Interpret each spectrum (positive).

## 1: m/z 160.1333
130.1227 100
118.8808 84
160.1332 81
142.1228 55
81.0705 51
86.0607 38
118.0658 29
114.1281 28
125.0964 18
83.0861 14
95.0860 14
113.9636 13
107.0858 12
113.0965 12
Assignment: Ion formula C8H18NO2+; adduct and structure open. Retention 5.1 min.
Assigned peaks: 160.1332 C8H18NO2+ (precursor) | 142.1228 C8H16NO+ (H2O lost) | 130.1227 C7H16NO+ (CH2O lost) | 125.0964 C8H13O+ (H2O + NH3 lost) | 114.1281 C7H16N+ (CH2O2 lost) | 113.0965 C7H13O+ (CH5NO lost) | 107.0858 C8H11+ (2 H2O + NH3 lost) | 95.0860 C7H11+ (CH7NO2 lost) | 86.0607 C4H8NO+ (C4H10O lost) | 83.0861 C6H11+ (C2H7NO2 lost) | 81.0705 C6H9+ (C2H9NO2 lost)

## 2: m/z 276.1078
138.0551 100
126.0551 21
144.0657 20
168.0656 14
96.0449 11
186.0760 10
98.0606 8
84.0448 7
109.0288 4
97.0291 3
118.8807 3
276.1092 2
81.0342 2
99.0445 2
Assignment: Ion formula C11H18NO7+; adduct and structure open. Class: Organooxygen compounds. Retention 5.1 min.
Assigned peaks: 276.1092 C11H18NO7+ (precursor) | 186.0760 C8H12NO4+ (C3H6O3 lost) | 168.0656 C8H10NO3+ | 144.0657 C6H10NO3+ | 138.0551 C7H8NO2+ | 126.0551 C6H8NO2+ | 98.0606 C5H8NO+ | 96.0449 C5H6NO+ | 84.0448 C4H6NO+

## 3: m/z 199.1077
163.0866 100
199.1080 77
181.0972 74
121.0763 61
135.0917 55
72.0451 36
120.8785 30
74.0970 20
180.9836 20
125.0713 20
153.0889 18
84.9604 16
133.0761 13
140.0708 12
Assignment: Ion C9H15N2O3+, likely [M+H]+ of C9H14N2O3; structure open. Retention 5.2 min.
Candidates for C9H14N2O3 [M+H]+, with the chance of each: 2-Methyl-3-(2',3',4'-trihydroxybutyl)pyrazine, Cc1nccnc1CC(O)C(O)CO 0.26 | 4-(6-methylpyrazin-2-yl)butane-1,2,3-triol, Cc1cncc(CC(O)C(O)CO)n1 0.22 | other 0.52
Assigned peaks: 199.1080 C9H15N2O3+ (precursor) | 181.0972 C9H13N2O2+ (H2O lost) | 163.0866 C9H11N2O+ (2 H2O lost) | 140.0708 C7H10NO2+ (C2H5NO lost) | 135.0917 C8H11N2+ (CH2O2 + H2O lost) | 133.0761 C8H9N2+ (CH6O3 lost) | 125.0713 C6H9N2O+ (C3H6O2 lost) | 121.0763 C7H9N2+ (C2H6O3 lost) | 74.0970 C4H12N+ | 72.0451 C3H6NO+

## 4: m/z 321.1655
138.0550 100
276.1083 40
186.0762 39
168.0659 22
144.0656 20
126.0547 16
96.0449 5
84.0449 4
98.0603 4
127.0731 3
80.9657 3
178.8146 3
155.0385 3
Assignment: Ion formula C13H25N2O7+; adduct and structure open. Retention 5.2 min.
Assigned peaks: 276.1083 C11H18NO7+ (C2H7N lost) | 186.0762 C8H12NO4+ | 168.0659 C8H10NO3+ | 144.0656 C6H10NO3+ | 138.0550 C7H8NO2+ | 126.0547 C6H8NO2+ | 96.0449 C5H6NO+ | 84.0449 C4H6NO+

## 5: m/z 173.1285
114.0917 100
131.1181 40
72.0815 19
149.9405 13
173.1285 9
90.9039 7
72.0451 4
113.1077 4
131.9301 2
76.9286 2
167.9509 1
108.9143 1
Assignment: C8H16N2O2, seen as [M+H]+. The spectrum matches N-(4-acetamidobutyl)acetamide, CC(=O)NCCCCNC(C)=O (MSI level 2). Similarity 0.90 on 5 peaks. Retention 5.4 min.
Assigned peaks: 173.1285 C8H17N2O2+ (precursor) | 131.1181 C6H15N2O+ (C2H2O lost) | 114.0917 C6H12NO+ (C2H5NO lost) | 113.1077 C6H13N2+ (C2H4O2 lost) | 72.0815 C4H10N+ | 72.0451 C3H6NO+

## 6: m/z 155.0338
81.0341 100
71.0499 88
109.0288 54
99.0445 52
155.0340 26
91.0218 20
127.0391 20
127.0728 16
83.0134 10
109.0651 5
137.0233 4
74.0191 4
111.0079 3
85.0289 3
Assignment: Neutral formula C7H6O4 ([M+H]+); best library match patulin, SMILES O=C1C=C2C(=CCOC2O)O1. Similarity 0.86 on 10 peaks. Retention 5.5 min.
Assigned peaks: 155.0340 C7H7O4+ (precursor) | 137.0233 C7H5O3+ (H2O lost) | 127.0391 C6H7O3+ (CO lost) | 111.0079 C5H3O3+ (C2H4O lost) | 109.0288 C6H5O2+ (CH2O2 lost) | 99.0445 C5H7O2+ (C2O2 lost) | 85.0289 C4H5O2+ (C3H2O2 lost) | 83.0134 C4H3O2+ (C3H4O2 lost) | 81.0341 C5H5O+ (C2H2O3 lost) | 71.0499 C4H7O+ (C3O3 lost)

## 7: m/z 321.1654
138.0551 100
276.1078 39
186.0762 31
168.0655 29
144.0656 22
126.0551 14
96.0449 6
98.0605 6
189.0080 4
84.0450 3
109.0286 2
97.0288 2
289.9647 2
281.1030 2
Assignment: Ion formula C13H25N2O7+; adduct and structure open. Retention 5.6 min.
Assigned peaks: 276.1078 C11H18NO7+ (C2H7N lost) | 186.0762 C8H12NO4+ | 168.0655 C8H10NO3+ | 144.0656 C6H10NO3+ | 138.0551 C7H8NO2+ | 126.0551 C6H8NO2+ | 98.0605 C5H8NO+ | 96.0449 C5H6NO+

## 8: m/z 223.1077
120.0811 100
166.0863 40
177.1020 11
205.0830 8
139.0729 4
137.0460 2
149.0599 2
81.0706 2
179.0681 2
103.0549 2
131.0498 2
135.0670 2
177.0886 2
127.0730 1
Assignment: Neutral formula C11H14N2O3 ([M+H]+); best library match Glycyl-L-phenylalanine, SMILES NCC(=O)NC(Cc1ccccc1)C(=O)O. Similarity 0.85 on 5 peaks. Retention 5.8 min.
Assigned peaks: 177.1020 C10H13N2O+ (CH2O2 lost) | 166.0863 C9H12NO2+ (C2H3NO lost) | 149.0599 C9H9O2+ (C2H6N2O lost) | 131.0498 C9H7O+ (C2H8N2O2 lost) | 120.0811 C8H10N+ phenylalanine immonium | 103.0549 C8H7+

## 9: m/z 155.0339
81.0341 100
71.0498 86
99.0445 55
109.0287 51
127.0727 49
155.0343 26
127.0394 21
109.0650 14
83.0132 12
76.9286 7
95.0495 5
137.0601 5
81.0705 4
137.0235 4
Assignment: [M+H]+ of C7H6O4. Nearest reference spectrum patulin, O=C1C=C2C(=CCOC2O)O1; the fit is partial, so an isomer is as likely. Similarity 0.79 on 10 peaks. Retention 5.9 min.
Assigned peaks: 155.0343 C7H7O4+ (precursor) | 137.0235 C7H5O3+ (H2O lost) | 127.0394 C6H7O3+ (CO lost) | 109.0287 C6H5O2+ (CH2O2 lost) | 99.0445 C5H7O2+ (C2O2 lost) | 83.0132 C4H3O2+ (C3H4O2 lost) | 81.0341 C5H5O+ (C2H2O3 lost) | 71.0498 C4H7O+ (C3O3 lost)

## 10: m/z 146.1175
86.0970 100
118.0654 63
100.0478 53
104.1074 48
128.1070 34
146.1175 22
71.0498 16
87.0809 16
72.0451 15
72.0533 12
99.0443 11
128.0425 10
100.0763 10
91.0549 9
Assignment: Ion formula C7H16NO2+; adduct and structure open. Retention 6.0 min.
Assigned peaks: 146.1175 C7H16NO2+ (precursor) | 128.1070 C7H14NO+ (H2O lost) | 104.1074 C5H14NO+ (C2H2O lost) | 100.0763 C5H10NO+ (C2H6O lost) | 87.0809 C5H11O+ (C2H5NO lost) | 86.0970 C5H12N+ (C2H4O2 lost) | 72.0451 C3H6NO+ (C4H10O lost) | 71.0498 C4H7O+ (C3H9NO lost)

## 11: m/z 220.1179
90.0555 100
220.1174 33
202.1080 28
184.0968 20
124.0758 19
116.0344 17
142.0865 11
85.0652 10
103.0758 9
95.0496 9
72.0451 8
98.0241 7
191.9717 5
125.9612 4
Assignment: C9H17NO5, seen as [M+H]+. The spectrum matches pantothenic acid, CC(C)(CO)C(O)C(=O)NCCC(=O)O (MSI level 2). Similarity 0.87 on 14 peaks. Retention 6.3 min.
Assigned peaks: 220.1174 C9H18NO5+ (precursor) | 202.1080 C9H16NO4+ (H2O lost) | 184.0968 C9H14NO3+ (2 H2O lost) | 142.0865 C7H12NO2+ (C2H6O3 lost) | 124.0758 C7H10NO+ (C2H8O4 lost) | 116.0344 C4H6NO3+ | 103.0758 C5H11O2+ | 98.0241 C4H4NO2+ | 95.0496 C6H7O+ | 90.0555 C3H8NO2+ | 85.0652 C5H9O+ | 72.0451 C3H6NO+

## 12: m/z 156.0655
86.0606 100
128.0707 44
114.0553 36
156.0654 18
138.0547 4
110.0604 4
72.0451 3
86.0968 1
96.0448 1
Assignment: Ion formula C7H10NO3+; adduct and structure open. Retention 6.4 min.
Candidates for C7H11NO4 [M+H-H2O]+, with the chance of each: Oxaceprol, CC(=O)N1CC(O)CC1C(=O)O 0.30 | other 0.70
Assigned peaks: 156.0654 C7H10NO3+ (precursor) | 138.0547 C7H8NO2+ (H2O lost) | 128.0707 C6H10NO2+ (CO lost) | 114.0553 C5H8NO2+ (C2H2O lost) | 86.0606 C4H8NO+ (C3H2O2 lost)

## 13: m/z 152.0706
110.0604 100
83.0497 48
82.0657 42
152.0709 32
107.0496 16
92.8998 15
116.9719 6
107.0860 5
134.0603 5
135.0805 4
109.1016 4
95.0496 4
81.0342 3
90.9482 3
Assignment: Ion formula C8H10NO2+; adduct and structure open. Retention 6.4 min.
Assigned peaks: 152.0709 C8H10NO2+ (precursor) | 134.0603 C8H8NO+ (H2O lost) | 110.0604 C6H8NO+ (C2H2O lost) | 107.0496 C7H7O+ (CH3NO lost) | 83.0497 C5H7O+ (C3H3NO lost) | 82.0657 C5H8N+ (C3H2O2 lost)

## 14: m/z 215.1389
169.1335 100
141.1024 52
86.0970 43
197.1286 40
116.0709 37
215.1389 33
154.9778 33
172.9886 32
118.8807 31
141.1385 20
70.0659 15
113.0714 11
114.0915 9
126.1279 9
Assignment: Ion C10H19N2O3+, likely [M+H]+ of C10H18N2O3; structure open. Retention 6.7 min.
Candidates for C10H18N2O3 [M+H]+, with the chance of each: CC(C)CC1NC(=O)C(C(C)O)NC1=O 0.13 | 3-butan-2-yl-6-(1-hydroxyethyl)piperazine-2,5-dione, CCC(C)C1NC(=O)C(C(C)O)NC1=O (in silico) 0.07 | CC(C)CC1NC(C(C)C(=O)O)NC1=O 0.03 | other 0.77
Assigned peaks: 215.1389 C10H19N2O3+ (precursor) | 197.1286 C10H17N2O2+ (H2O lost) | 169.1335 C9H17N2O+ (CH2O2 lost) | 141.1385 C8H17N2+ (C2H2O3 lost) | 141.1024 C7H13N2O+ (C3H6O2 lost) | 126.1279 C8H16N+ (C2H3NO3 lost) | 116.0709 C5H10NO2+ (C5H9NO lost) | 114.0915 C6H12NO+ | 113.0714 C5H9N2O+ | 86.0970 C5H12N+ | 70.0659 C4H8N+

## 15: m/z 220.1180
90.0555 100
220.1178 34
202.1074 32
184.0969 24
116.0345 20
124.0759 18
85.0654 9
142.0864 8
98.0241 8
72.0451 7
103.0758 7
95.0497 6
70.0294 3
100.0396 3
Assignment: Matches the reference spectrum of pantothenic acid. Formula C9H17NO5, ion [M+H]+, structure CC(C)(CO)C(O)C(=O)NCCC(=O)O. Retention 6.7 min.
Assigned peaks: 220.1178 C9H18NO5+ (precursor) | 202.1074 C9H16NO4+ (H2O lost) | 184.0969 C9H14NO3+ (2 H2O lost) | 142.0864 C7H12NO2+ (C2H6O3 lost) | 124.0759 C7H10NO+ (C2H8O4 lost) | 116.0345 C4H6NO3+ | 103.0758 C5H11O2+ | 100.0396 C4H6NO2+ | 98.0241 C4H4NO2+ | 95.0497 C6H7O+ | 90.0555 C3H8NO2+ | 85.0654 C5H9O+ | 72.0451 C3H6NO+ | 70.0294 C3H4NO+

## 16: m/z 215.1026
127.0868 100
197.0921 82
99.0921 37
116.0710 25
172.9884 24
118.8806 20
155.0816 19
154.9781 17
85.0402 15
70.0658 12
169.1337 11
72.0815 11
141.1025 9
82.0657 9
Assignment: Ion C9H15N2O4+, likely [M+H]+ of C9H14N2O4; structure open. Retention 7.0 min.
Candidates for C9H14N2O4 [M+H]+, with the chance of each: Cairomycin A, CC(C)C1NC(=O)C(CC(=O)O)NC1=O 0.10 | other 0.90
Assigned peaks: 197.0921 C9H13N2O3+ (H2O lost) | 155.0816 C7H11N2O2+ (C2H4O2 lost) | 141.1025 C7H13N2O+ (C2H2O3 lost) | 127.0868 C6H11N2O+ (C3H4O3 lost) | 116.0710 C5H10NO2+ (C4H5NO2 lost) | 99.0921 C5H11N2+ | 85.0402 C3H5N2O+ | 82.0657 C5H8N+ | 72.0815 C4H10N+ | 70.0658 C4H8N+

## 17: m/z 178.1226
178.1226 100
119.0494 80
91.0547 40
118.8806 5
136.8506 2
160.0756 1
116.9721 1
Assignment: Ion formula C11H16NO+; adduct and structure open. Retention 7.2 min.
Assigned peaks: 178.1226 C11H16NO+ (precursor) | 119.0494 C8H7O+ (C3H9N lost) | 91.0547 C7H7+ (C4H9NO lost)

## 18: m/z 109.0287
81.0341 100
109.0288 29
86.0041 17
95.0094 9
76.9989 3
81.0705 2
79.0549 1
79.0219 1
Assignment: Ion formula C6H5O2+; adduct and structure open. Retention 7.2 min.
Candidates, with the chance of each: 1,4-benzoquinone, O=C1C=CC(=O)C=C1 as [M+H]+ 0.23 | 1,2-Benzoquinone, O=C1C=CC=CC1=O as [M+H]+ 0.15 | 5-Hydroxymethyl-2-furancarboxaldehyde, O=Cc1ccc(CO)o1 as [M+H-H2O]+ 0.14 | Pyrogallol, Oc1cccc(O)c1O as [M+H-H2O]+ 0.04 | Hydroxyquinol, Oc1ccc(O)c(O)c1 as [M+H-H2O]+ 0.03 | other 0.41
Assigned peaks: 109.0288 C6H5O2+ (precursor) | 81.0341 C5H5O+ (CO lost)

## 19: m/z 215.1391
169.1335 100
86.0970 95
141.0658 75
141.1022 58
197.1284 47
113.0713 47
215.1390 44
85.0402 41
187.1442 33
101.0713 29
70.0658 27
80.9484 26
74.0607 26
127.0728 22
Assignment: Ion formula C10H19N2O3+; adduct and structure open. Retention 7.4 min.
Assigned peaks: 215.1390 C10H19N2O3+ (precursor) | 197.1284 C10H17N2O2+ (H2O lost) | 187.1442 C9H19N2O2+ (CO lost) | 169.1335 C9H17N2O+ (CH2O2 lost) | 141.1022 C7H13N2O+ (C3H6O2 lost) | 141.0658 C6H9N2O2+ (C4H10O lost) | 113.0713 C5H9N2O+ | 101.0713 C4H9N2O+ | 86.0970 C5H12N+ | 85.0402 C3H5N2O+ | 74.0607 C3H8NO+ | 70.0658 C4H8N+

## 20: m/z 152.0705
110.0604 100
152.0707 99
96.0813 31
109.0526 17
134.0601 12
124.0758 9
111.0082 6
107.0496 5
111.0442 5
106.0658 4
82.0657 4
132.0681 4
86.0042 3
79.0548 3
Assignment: Ion formula C8H10NO2+; adduct and structure open. Retention 7.6 min.
Assigned peaks: 152.0707 C8H10NO2+ (precursor) | 134.0601 C8H8NO+ (H2O lost) | 124.0758 C7H10NO+ (CO lost) | 111.0442 C6H7O2+ (C2H3N lost) | 110.0604 C6H8NO+ (C2H2O lost) | 109.0526 C6H7NO+• | 107.0496 C7H7O+ (CH3NO lost) | 106.0658 C7H8N+ (CH2O2 lost) | 96.0813 C6H10N+ (C2O2 lost)

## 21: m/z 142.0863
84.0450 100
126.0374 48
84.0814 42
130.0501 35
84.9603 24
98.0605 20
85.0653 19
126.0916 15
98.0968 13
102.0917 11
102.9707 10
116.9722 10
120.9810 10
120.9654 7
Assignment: Ion formula C7H12NO2+; adduct and structure open. Retention 8.0 min.
Assigned peaks: 98.0968 C6H12N+ (CO2 lost) | 98.0605 C5H8NO+ (C2H4O lost) | 85.0653 C5H9O+ (C2H3NO lost) | 84.0814 C5H10N+ (C2H2O2 lost) | 84.0450 C4H6NO+ (C3H6O lost)

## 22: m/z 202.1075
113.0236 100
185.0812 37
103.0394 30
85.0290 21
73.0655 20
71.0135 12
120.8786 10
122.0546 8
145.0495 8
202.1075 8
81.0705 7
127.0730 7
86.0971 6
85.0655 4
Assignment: Tentative composition C9H16NO4+. Retention 8.0 min.
Assigned peaks: 202.1075 C9H16NO4+ (precursor) | 185.0812 C9H13O4+ (NH3 lost) | 145.0495 C6H9O4+ (C3H7N lost) | 113.0236 C5H5O3+ (C4H11NO lost) | 103.0394 C4H7O3+ (C5H9NO lost) | 85.0655 C5H9O+ | 85.0290 C4H5O2+ | 81.0705 C6H9+ | 73.0655 C4H9O+ | 71.0135 C3H3O2+

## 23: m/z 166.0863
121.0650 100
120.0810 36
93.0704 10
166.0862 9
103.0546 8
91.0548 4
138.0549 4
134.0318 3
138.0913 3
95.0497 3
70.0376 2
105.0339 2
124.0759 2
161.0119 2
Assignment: Ion formula C9H12NO2+; adduct and structure open. Retention 8.2 min.
Assigned peaks: 166.0862 C9H12NO2+ (precursor) | 138.0549 C7H8NO2+ (C2H4 lost) | 121.0650 C8H9O+ (CH3NO lost) | 120.0810 C8H10N+ (CH2O2 lost) | 103.0546 C8H7+ (CH5NO2 lost) | 93.0704 C7H9+ (C2H3NO2 lost) | 91.0548 C7H7+ (C2H5NO2 lost)

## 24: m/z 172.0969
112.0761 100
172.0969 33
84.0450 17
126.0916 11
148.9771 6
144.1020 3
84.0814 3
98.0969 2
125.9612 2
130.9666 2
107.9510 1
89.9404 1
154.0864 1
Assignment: Ion C8H14NO3+, likely [M+H]+ of C8H13NO3; structure open. Retention 8.3 min.
Assigned peaks: 172.0969 C8H14NO3+ (precursor) | 126.0916 C7H12NO+ (CH2O2 lost) | 112.0761 C6H10NO+ (C2H4O2 lost) | 84.0450 C4H6NO+ (C4H8O2 lost)

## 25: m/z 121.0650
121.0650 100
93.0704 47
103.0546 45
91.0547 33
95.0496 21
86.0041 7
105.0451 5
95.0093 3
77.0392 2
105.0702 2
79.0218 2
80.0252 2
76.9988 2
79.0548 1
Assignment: Ion formula C8H9O+; adduct and structure open. Retention 8.3 min.
Assigned peaks: 121.0650 C8H9O+ (precursor) | 103.0546 C8H7+ (H2O lost) | 95.0496 C6H7O+ (C2H2 lost) | 93.0704 C7H9+ (CO lost) | 91.0547 C7H7+ (CH2O lost) | 77.0392 C6H5+ (C2H4O lost)

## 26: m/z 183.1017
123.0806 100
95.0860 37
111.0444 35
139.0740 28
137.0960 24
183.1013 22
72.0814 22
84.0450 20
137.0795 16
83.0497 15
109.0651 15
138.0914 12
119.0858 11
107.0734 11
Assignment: Ion formula C10H15O3+; adduct and structure open. Retention 8.4 min.
Candidates for C10H14O3 [M+H]+, with the chance of each: (2,2,3-trimethyl-5-oxocyclopent-3-en-1-yl)acetic acid, CC1=CC(=O)C(CC(=O)O)C1(C)C 0.10 | other 0.90
Assigned peaks: 183.1013 C10H15O3+ (precursor) | 137.0960 C9H13O+ (CH2O2 lost) | 123.0806 C8H11O+ (C2H4O2 lost) | 119.0858 C9H11+ (CH2O2 + H2O lost) | 111.0444 C6H7O2+ (C4H8O lost) | 109.0651 C7H9O+ (C3H6O2 lost) | 95.0860 C7H11+ (C3H4O3 lost) | 83.0497 C5H7O+

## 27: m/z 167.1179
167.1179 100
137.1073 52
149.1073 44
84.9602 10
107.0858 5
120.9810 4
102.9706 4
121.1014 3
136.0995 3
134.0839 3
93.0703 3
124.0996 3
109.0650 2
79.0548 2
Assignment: Ion formula C9H15N2O+; adduct and structure open. Retention 8.5 min.
Assigned peaks: 167.1179 C9H15N2O+ (precursor) | 149.1073 C9H13N2+ (H2O lost) | 137.1073 C8H13N2+ (CH2O lost) | 109.0650 C7H9O+ (C2H6N2 lost) | 107.0858 C8H11+ (CH4N2O lost) | 93.0703 C7H9+ (C2H6N2O lost)

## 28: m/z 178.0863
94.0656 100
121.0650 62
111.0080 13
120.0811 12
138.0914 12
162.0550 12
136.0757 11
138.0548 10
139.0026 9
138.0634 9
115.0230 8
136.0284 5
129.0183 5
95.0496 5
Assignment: Ion formula C10H12NO2+; adduct and structure open. Retention 8.5 min.
Assigned peaks: 162.0550 C9H8NO2+ (CH4 lost) | 138.0548 C7H8NO2+ (C3H4 lost) | 136.0757 C8H10NO+ (C2H2O lost) | 121.0650 C8H9O+ (C2H3NO lost) | 120.0811 C8H10N+ (C2H2O2 lost) | 95.0496 C6H7O+ (C4H5NO lost) | 94.0656 C6H8N+ (C4H4O2 lost)

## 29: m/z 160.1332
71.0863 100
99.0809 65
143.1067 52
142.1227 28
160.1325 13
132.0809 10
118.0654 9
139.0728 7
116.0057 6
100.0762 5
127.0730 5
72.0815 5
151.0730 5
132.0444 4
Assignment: Ion formula C8H18NO2+; adduct and structure open. Retention 8.6 min.
Assigned peaks: 160.1325 C8H18NO2+ (precursor) | 143.1067 C8H15O2+ (NH3 lost) | 142.1227 C8H16NO+ (H2O lost) | 100.0762 C5H10NO+ (C3H8O lost) | 99.0809 C6H11O+ (C2H7NO lost) | 72.0815 C4H10N+ (C4H8O2 lost) | 71.0863 C5H11+ (C3H7NO2 lost)

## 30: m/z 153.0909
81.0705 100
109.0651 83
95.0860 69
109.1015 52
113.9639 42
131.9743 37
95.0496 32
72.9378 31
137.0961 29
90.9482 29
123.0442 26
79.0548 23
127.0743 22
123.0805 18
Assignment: Ion formula C9H13O2+; adduct and structure open. Retention 8.7 min.
Candidates, with the chance of each: Cc1ccc(C(C)CC=O)o1 as [M+H]+ 0.05 | 4-methoxy-2-propyl-2,3-dihydropyran-6-one, CCCC1CC(OC)=CC(=O)O1 as [M+H-H2O]+ 0.04 | 4-hydroxybut-2-enyl 2-methylbut-2-enoate, CC=C(C)C(=O)OCC=CCO as [M+H-H2O]+ 0.04 | other 0.87
Assigned peaks: 123.0805 C8H11O+ (CH2O lost) | 123.0442 C7H7O2+ (C2H6 lost) | 109.1015 C8H13+ (CO2 lost) | 109.0651 C7H9O+ (C2H4O lost) | 95.0860 C7H11+ (C2H2O2 lost) | 95.0496 C6H7O+ (C3H6O lost) | 81.0705 C6H9+ (C3H4O2 lost) | 79.0548 C6H7+ (C3H6O2 lost)

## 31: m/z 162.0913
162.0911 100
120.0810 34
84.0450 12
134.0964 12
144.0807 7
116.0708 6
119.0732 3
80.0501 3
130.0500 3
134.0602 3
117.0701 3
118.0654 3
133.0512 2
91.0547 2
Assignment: Ion formula C10H12NO+; adduct and structure open. Retention 8.9 min.
Assigned peaks: 162.0911 C10H12NO+ (precursor) | 144.0807 C10H10N+ (H2O lost) | 134.0964 C9H12N+ (CO lost) | 134.0602 C8H8NO+ (C2H4 lost) | 120.0810 C8H10N+ (C2H2O lost) | 118.0654 C8H8N+ (C2H4O lost) | 117.0701 C9H9+ (CH3NO lost) | 91.0547 C7H7+ (C3H5NO lost) | 84.0450 C4H6NO+ (C6H6 lost) | 80.0501 C5H6N+ (C5H6O lost)

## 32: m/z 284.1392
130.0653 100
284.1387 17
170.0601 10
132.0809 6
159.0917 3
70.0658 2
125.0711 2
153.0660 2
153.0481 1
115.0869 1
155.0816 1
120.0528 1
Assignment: Neutral formula C16H17N3O2 ([M+H]+); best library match cyclo(L-Trp-L-Pro), SMILES O=C1NC(Cc2c[nH]c3ccccc23)C(=O)N2CCCC12. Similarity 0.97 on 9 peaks. Retention 9.1 min.
Assigned peaks: 284.1387 C16H18N3O2+ (precursor) | 170.0601 C11H8NO+ | 159.0917 C10H11N2+ tryptophan immonium | 155.0816 C7H11N2O2+ | 153.0660 C7H9N2O2+ | 132.0809 C9H10N+ | 130.0653 C9H8N+ indolylmethyl (quinolinium) | 125.0711 C6H9N2O+ | 115.0869 C5H11N2O+ | 70.0658 C4H8N+ pyrrolinium (proline/pyrrolidine immonium)

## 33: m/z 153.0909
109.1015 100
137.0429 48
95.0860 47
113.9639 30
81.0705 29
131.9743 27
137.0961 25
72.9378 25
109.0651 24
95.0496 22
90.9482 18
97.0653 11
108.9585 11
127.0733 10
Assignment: Ion formula C9H13O2+; adduct and structure open. Retention 9.1 min.
Candidates, with the chance of each: Cc1ccc(C(C)CC=O)o1 as [M+H]+ 0.05 | 4-methoxy-2-propyl-2,3-dihydropyran-6-one, CCCC1CC(OC)=CC(=O)O1 as [M+H-H2O]+ 0.04 | 4-hydroxybut-2-enyl 2-methylbut-2-enoate, CC=C(C)C(=O)OCC=CCO as [M+H-H2O]+ 0.04 | other 0.87
Assigned peaks: 109.1015 C8H13+ (CO2 lost) | 109.0651 C7H9O+ (C2H4O lost) | 97.0653 C6H9O+ (C3H4O lost) | 95.0860 C7H11+ (C2H2O2 lost) | 95.0496 C6H7O+ (C3H6O lost) | 81.0705 C6H9+ (C3H4O2 lost)

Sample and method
Organism listed for the study: Streptomyces
Instrument: Q Exactive
Sample: extract: methanol
Dataset: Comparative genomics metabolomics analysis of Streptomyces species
